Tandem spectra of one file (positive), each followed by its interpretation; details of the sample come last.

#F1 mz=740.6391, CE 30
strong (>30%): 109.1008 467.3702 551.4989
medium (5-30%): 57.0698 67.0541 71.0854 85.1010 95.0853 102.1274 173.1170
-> Ion formula C44H86NO7+; adduct and structure open. Likely class: Glycerolipids. (p = 0.98). Observed at 1314 s.
Fragment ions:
57.0698: C4H9+
67.0541: C5H7+
71.0854: C5H11+
85.1010: C6H13+
95.0853: C7H11+
109.1008: C8H13+
173.1170: C9H17O3+
467.3702: C28H51O5+

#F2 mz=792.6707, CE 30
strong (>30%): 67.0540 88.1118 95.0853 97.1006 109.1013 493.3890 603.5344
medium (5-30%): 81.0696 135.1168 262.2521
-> Ion formula C48H90NO7+; adduct and structure open. Likely class: Glycerolipids. (p = 0.97). Observed at 1322 s.
Fragment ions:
67.0540: C5H7+
81.0696: C6H9+
95.0853: C7H11+
97.1006: C7H13+
109.1013: C8H13+
135.1168: C10H15+
262.2521: C18H32N+
493.3890: C30H53O5+
603.5344: C39H71O4+ (C9H19NO3 lost)

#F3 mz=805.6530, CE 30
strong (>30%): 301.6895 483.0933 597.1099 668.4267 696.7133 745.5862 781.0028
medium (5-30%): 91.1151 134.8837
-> No confident match or formula. Observed at 1319 s.

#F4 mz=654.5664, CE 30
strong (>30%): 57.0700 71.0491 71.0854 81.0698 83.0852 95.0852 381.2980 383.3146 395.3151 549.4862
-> Lipid: TG 36:1 (C39H72O6, [M+NH4]+). Observed at 1313 s.
Fragment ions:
57.0700: C4H9+
71.0491: C4H7O+
71.0854: C5H11+
81.0698: C6H9+
83.0852: C6H11+
95.0852: C7H11+
381.2980: C23H41O4+
383.3146: C23H43O4+
395.3151: C24H43O4+
549.4862: C35H65O4+ (C4H11NO2 lost)

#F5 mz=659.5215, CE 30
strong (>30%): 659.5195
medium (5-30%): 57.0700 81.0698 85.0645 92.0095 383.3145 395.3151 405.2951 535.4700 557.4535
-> Tentative composition C39H72NaO6+. Observed at 1312 s.
Fragment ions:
57.0700: C4H9+
81.0698: C6H9+
85.0645: C5H9O+
383.3145: C23H43O4+
395.3151: C24H43O4+
405.2951: C23H42NaO4+
659.5195: C39H72NaO6+ (precursor)

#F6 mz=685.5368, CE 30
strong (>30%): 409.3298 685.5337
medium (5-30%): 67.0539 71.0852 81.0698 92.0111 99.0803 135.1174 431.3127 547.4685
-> Tentative composition C41H74NaO6+. Observed at 1312 s.
Fragment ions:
67.0539: C5H7+
71.0852: C5H11+
81.0698: C6H9+
99.0803: C6H11O+
135.1174: C10H15+
409.3298: C25H45O4+
431.3127: C25H44NaO4+
547.4685: C33H64NaO4+ (C8H10O2 lost)
685.5337: C41H74NaO6+ (precursor)

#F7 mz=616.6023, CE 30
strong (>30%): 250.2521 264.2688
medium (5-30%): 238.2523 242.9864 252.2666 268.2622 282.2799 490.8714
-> ceramide; Cer 41:2;O2; C41H79NO3; [M+H-H2O]+. Observed at 1320 s.
Fragment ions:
238.2523: C16H32N+
250.2521: C17H32N+
264.2688: C18H34N+
268.2622: C17H34NO+

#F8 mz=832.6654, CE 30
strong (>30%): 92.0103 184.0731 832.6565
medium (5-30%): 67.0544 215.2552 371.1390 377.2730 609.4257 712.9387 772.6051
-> Unassigned. Observed at 1319 s.

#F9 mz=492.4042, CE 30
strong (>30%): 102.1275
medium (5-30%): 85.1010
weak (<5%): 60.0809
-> Tentative composition C30H54NO4+. (p = 0.81). Observed at 1321 s.
Fragment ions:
85.1010: C6H13+

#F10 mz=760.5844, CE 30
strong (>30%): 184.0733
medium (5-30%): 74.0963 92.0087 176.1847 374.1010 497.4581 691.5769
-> Lipid: PC 34:1 (C42H82NO8P, [M+H]+). Observed at 1313 s.
Fragment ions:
74.0963: C4H12N+
184.0733: C5H15NO4P+

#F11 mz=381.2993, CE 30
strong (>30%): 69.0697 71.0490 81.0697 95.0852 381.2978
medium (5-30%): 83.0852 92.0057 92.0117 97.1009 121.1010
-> Ion formula C23H41O4+; adduct and structure open. Possibly formed in the source. (p = 0.96). Observed at 1314 s.
Fragment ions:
69.0697: C5H9+
71.0490: C4H7O+
81.0697: C6H9+
83.0852: C6H11+
95.0852: C7H11+
97.1009: C7H13+
121.1010: C9H13+
381.2978: C23H41O4+ (precursor)

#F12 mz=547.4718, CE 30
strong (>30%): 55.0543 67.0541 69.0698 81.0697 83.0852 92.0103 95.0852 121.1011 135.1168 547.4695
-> Ion formula C35H63O4+; adduct and structure open. Likely class: Glycerolipids. (p = 0.99). Observed at 1323 s.
Fragment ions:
55.0543: C4H7+
67.0541: C5H7+
69.0698: C5H9+
81.0697: C6H9+
83.0852: C6H11+
95.0852: C7H11+
121.1011: C9H13+
135.1168: C10H15+
547.4695: C35H63O4+ (precursor)

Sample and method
Organism: Mus musculus
Acquired on: Thermo Q Exactive Orbitrap
Time: 96 h
Treatment: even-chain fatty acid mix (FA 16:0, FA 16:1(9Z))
Dose: 100 uM
Material: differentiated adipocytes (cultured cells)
Genotype: wild type
Strain: 3T3-L1
Dataset: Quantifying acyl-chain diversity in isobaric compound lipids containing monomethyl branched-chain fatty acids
